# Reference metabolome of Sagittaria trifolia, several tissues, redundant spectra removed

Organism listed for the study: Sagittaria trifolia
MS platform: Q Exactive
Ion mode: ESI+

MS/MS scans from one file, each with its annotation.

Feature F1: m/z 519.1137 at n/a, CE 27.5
>50%: 283.0599 [C16H11O5+]	313.0705 [C17H13O6+]	379.0813 [C21H15O7+ (C3H8O6 lost)]
10-50%: 284.0680 [C16H12O5+•]	295.0599 [C17H11O5+]	309.0753 [C18H13O5+]	323.0914 [C19H15O5+ (C5H8O8 lost)]	337.0703 [C19H13O6+ (C5H10O7 lost)]	483.0924 [C24H19O11+ (2 H2O lost)]	501.1033 [C24H21O12+ (H2O lost)]
-> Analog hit: Eriodictyol-7-O-glucoside | O=C1CC(c2ccc(O)c(O)c2)Oc2cc(OC3OC(CO)C(O)C(O)C3O)cc(O)c21 | [M+H-H2O]+ | delta +86.0004 | +C3H2O3. That gives C24H23O13+. Treat the relationship as a lead only.

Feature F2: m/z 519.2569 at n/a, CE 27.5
>50%: 519.2567 [C26H40NaO9+ (precursor)]
10-50%: 357.2034 [C20H30NaO4+ (C6H10O5 lost)]
<10%: 105.0958	185.0428 [C6H10NaO5+]	225.0152	335.9789
-> The ion is C26H40NaO9+.
Candidates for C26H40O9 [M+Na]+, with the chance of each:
- CC1(C)C(=O)C=C2CCC3C(C)(C(=O)OC4OC(CO)C(O)C(O)C4O)CCCC3(C)C2CC1O, p=14%
- CC(CO)c1cc2c(c(O)c1OC1OC(CO)C(O)C(O)C1O)C1(C)CCC(O)C(C)(C)C1CC2, p=6%
- something else, p=80%

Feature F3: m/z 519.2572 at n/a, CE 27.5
>50%: 357.2036 [C20H30NaO4+ (C6H10O5 lost)]	519.2561 [C26H40NaO9+ (precursor)]
10-50%: 185.0421 [C6H10NaO5+]	203.0525 [C6H12NaO6+]	475.2667 [C25H40NaO7+ (CO2 lost)]
<10%: 175.1491	313.2132	358.2084	365.9012
-> C26H40NaO9+; most likely C26H40O9 as [M+Na]+. No structure assigned.

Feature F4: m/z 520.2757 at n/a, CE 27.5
>50%: 133.1013 [C10H13+]	191.1430 [C13H19O+]
10-50%: 69.0343 [C4H5O+]	97.0289 [C5H5O2+]	109.0652 [C7H9O+]	131.0857 [C10H11+]	133.0497 [C5H9O4+]	135.0805 [C9H11O+]	173.1326 [C13H17+]	209.1536 [C13H21O2+]
-> The ion is C24H42NO11+.

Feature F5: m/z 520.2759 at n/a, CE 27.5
>50%: 109.0652 [C7H9O+]	191.1431 [C13H19O+]	209.1537 [C13H21O2+]
10-50%: 69.0343 [C4H5O+]	85.0291 [C4H5O2+]	109.1015 [C8H13+]	115.0393 [C5H7O3+]	133.1012 [C10H13+]	135.0805 [C9H11O+]	173.1325 [C13H17+]
-> The ion is C24H42NO11+.

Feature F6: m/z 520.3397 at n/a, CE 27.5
>50%: 184.0734 [C5H15NO4P+]
10-50%: 86.0971 [C5H12N+]	125.0000 [C2H6O4P+]
<10%: 60.0816 [C3H10N+]	71.0738	98.9847	104.1072
-> [M+H]+ of LPC 18:2, C26H50NO7P (rule-based lipid annotation). The chain is known only by its carbons and double bonds.

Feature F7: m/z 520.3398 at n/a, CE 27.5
>50%: 104.1074 [C5H14NO+]	184.0734 [C5H15NO4P+]
10-50%: 60.0816 [C3H10N+]	86.0971 [C5H12N+]	125.0000 [C2H6O4P+]	520.3398 [C26H51NO7P+ (precursor)]
<10%: 71.0737	81.0706	98.9846	502.3299 [C26H49NO6P+ (H2O lost)]
-> [M+H]+ of LPC 18:2, C26H50NO7P (rule-based lipid annotation).

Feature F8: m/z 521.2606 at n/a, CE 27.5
>50%: 95.0497 [C6H7O+]	133.1013 [C10H13+]	145.0286 [C9H5O2+]	177.0547 [C10H9O3+]	209.1536 [C13H21O2+]
10-50%: 117.0337 [C8H5O+]	153.0912 [C9H13O2+]	191.1432 [C13H19O+]	209.0808 [C11H13O4+]	227.1638 [C13H23O3+]
-> C24H41O12+; most likely C24H40O12 as [M+H]+. No structure assigned.

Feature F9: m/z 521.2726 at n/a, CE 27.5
>50%: 521.2720 [C26H42NaO9+ (precursor)]
<10%: 95.0862 [C7H11+]	109.1017 [C8H13+]	119.0500 [C8H7O+]	147.0441 [C9H7O2+]	185.0419 [C6H10NaO5+]	300.1178	359.2192 [C20H32NaO4+ (C6H10O5 lost)]	399.1186
-> C26H42NaO9+; most likely C26H42O9 as [M+Na]+. No structure assigned. Class: Prenol lipids.
Candidates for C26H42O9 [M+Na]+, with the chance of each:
- CC1(C(=O)OC2OC(CO)C(O)C(O)C2O)CCCC2(C)C3CCC4CC3(CCC12)CC4(O)CO, p=12%
- something else, p=88%

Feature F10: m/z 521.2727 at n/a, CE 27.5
>50%: 521.2722 [C26H42NaO9+ (precursor)]
10-50%: 359.2195 [C20H32NaO4+ (C6H10O5 lost)]
<10%: 81.0707 [C6H9+]	91.0550 [C7H7+]	105.0701 [C8H9+]	119.0493 [C8H7O+]	147.0440 [C9H7O2+]	148.0477	161.0964 [C11H13O+]	185.0423 [C6H10NaO5+]
-> C26H42NaO9+; most likely C26H42O9 as [M+Na]+. No structure assigned.
Candidates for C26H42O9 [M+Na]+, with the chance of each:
- CC1(C(=O)OC2OC(CO)C(O)C(O)C2O)CCCC2(C)C3CCC4CC3(CCC12)CC4(O)CO, p=12%
- something else, p=88%

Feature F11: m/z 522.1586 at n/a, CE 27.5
>50%: 522.1581 [C22H29NNaO12+ (precursor)]
10-50%: 360.1052 [C16H19NNaO7+ (C6H10O5 lost)]
<10%: 70.0657	86.0971	120.0809 [C8H10N+]	163.0390	198.0532	270.0745	342.0946 [C16H17NNaO6+ (C6H12O6 lost)]	361.1095
-> C22H29NNaO12+; most likely C22H29NO12 as [M+Na]+. No structure assigned. Class: Indoles and derivatives.
Candidates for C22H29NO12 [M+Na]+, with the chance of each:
- O=C(Cc1c[nH]c2ccccc12)OC1C(O)C(O)C(O)C(OC2OC(CO)C(O)C(O)C2O)C1O, p=8%
- O=C(Cc1c[nH]c2ccccc12)OC1C(OC2(CO)OC(CO)C(O)C2O)OC(CO)C(O)C1O (in silico), p=5%
- O=C(Cc1c[nH]c2ccccc12)OCC1OC(OC2(CO)OC(CO)C(O)C2O)C(O)C(O)C1O, p=5%
- something else, p=82%

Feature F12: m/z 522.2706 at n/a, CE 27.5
>50%: 151.0755 [C9H11O2+]	181.0860 [C10H13O3+]	385.2011 [C23H29O5+ (C4H11NO4 lost)]
10-50%: 166.0626 [C9H10O3+•]	203.1067 [C13H15O2+]	217.1222 [C14H17O2+]	247.1326 [C15H19O3+]	370.1779 [C22H26O5+•]
<10%: 148.0521	165.0911 [C10H13O2+]
-> C27H40NO9+; most likely C27H36O9 as [M+NH4]+. No structure assigned.
Candidates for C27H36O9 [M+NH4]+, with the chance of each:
- COc1ccc(CC(COC(C)=O)C(COC(C)=O)Cc2cc(OC)c(OC)c(OC)c2)cc1OC, p=50%
- something else, p=50%

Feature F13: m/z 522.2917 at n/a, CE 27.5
>50%: 81.0706 [C6H9+]	119.0858 [C9H11+]	135.1170 [C10H15+]	203.1795 [C15H23+]	221.1899 [C15H25O+]
10-50%: 93.0705 [C7H9+]	105.0703 [C8H9+]	107.0858 [C8H11+]	109.1015 [C8H13+]	133.1014 [C10H13+]
-> C24H44NO11+; most likely C24H40O11 as [M+NH4]+. No structure assigned.

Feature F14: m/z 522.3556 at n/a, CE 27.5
>50%: 184.0734 [C5H15NO4P+]
10-50%: 86.0971 [C5H12N+]	125.0001 [C2H6O4P+]
<10%: 60.0816 [C3H10N+]	71.0738	98.9847	104.1074	522.3556 [C26H53NO7P+ (precursor)]
-> lysophosphatidylcholine; LPC 18:1; C26H52NO7P; [M+H]+. The chain is known only by its carbons and double bonds.

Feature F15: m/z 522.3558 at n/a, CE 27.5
>50%: 86.0971 [C5H12N+]	104.1074 [C5H14NO+]	184.0734 [C5H15NO4P+]
10-50%: 60.0816 [C3H10N+]	125.0001 [C2H6O4P+]	522.3558 [C26H53NO7P+ (precursor)]
<10%: 69.0709	71.0738	98.9846	504.3453 [C26H51NO6P+ (H2O lost)]
-> Lipid: LPC 18:1 (C26H52NO7P, [M+H]+). The chain is known only by its carbons and double bonds.

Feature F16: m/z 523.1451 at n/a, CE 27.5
>50%: 107.0496 [C7H7O+]
10-50%: 169.0496 [C8H9O4+]	275.0913 [C15H15O5+]
<10%: 85.0291 [C4H5O2+]	127.0392 [C6H7O3+]	149.0598 [C9H9O2+]	151.0390 [C8H7O3+]
-> The ion is C24H27O13+. Class: Flavonoids.

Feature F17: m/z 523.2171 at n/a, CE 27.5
>50%: 523.2130 [C24H36NaO11+ (precursor)]
10-50%: 275.1620 [C15H24NaO3+]	287.0374 [C9H12NaO9+]	289.0530 [C9H14NaO9+]	400.1221	479.2260 [C23H36NaO9+ (CO2 lost)]
<10%: 243.0475 [C8H12NaO7+]	257.1513 [C15H22NaO2+]	259.1667 [C15H24NaO2+]	399.1175
-> C24H36NaO11+; most likely C24H36O11 as [M+Na]+. No structure assigned.

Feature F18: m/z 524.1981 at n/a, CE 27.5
>50%: 71.0499 [C4H7O+]	85.0291 [C4H5O2+]
10-50%: 83.0498 [C5H7O+]	129.0548 [C6H9O3+]	140.0467 [C7H8O3+•]	147.0650 [C6H11O4+]	199.0602 [C9H11O5+]
<10%: 57.0345 [C3H5O+]	155.0705 [C8H11O3+]	181.0504 [C9H9O4+]
-> C21H34NO14+; most likely C21H30O14 as [M+NH4]+. No structure assigned. Class: Tannins.

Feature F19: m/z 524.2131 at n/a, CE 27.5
>50%: 161.0598 [C10H9O2+]	192.0781 [C11H12O3+•]	193.0861 [C11H13O3+]	345.1334 [C19H21O6+ (C6H13NO5 lost)]	362.1599 [C19H24NO6+ (C6H10O5 lost)]
10-50%: 85.0291 [C4H5O2+]	132.0572 [C9H8O+•]	191.0703 [C11H11O3+]	327.1227 [C19H19O5+ (C6H15NO6 lost)]	524.2120 [C25H34NO11+ (precursor)]
-> The ion is C25H34NO11+.

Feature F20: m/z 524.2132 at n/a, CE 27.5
>50%: 121.0651 [C8H9O+]	191.0704 [C11H11O3+]	192.0781 [C11H12O3+•]	327.1227 [C19H19O5+ (C6H15NO6 lost)]	362.1600 [C19H24NO6+ (C6H10O5 lost)]
10-50%: 131.0493 [C9H7O+]	132.0572 [C9H8O+•]	138.0914	345.1331 [C19H21O6+ (C6H13NO5 lost)]	524.2115 [C25H34NO11+ (precursor)]
-> Ion formula probably C25H34NO11+.
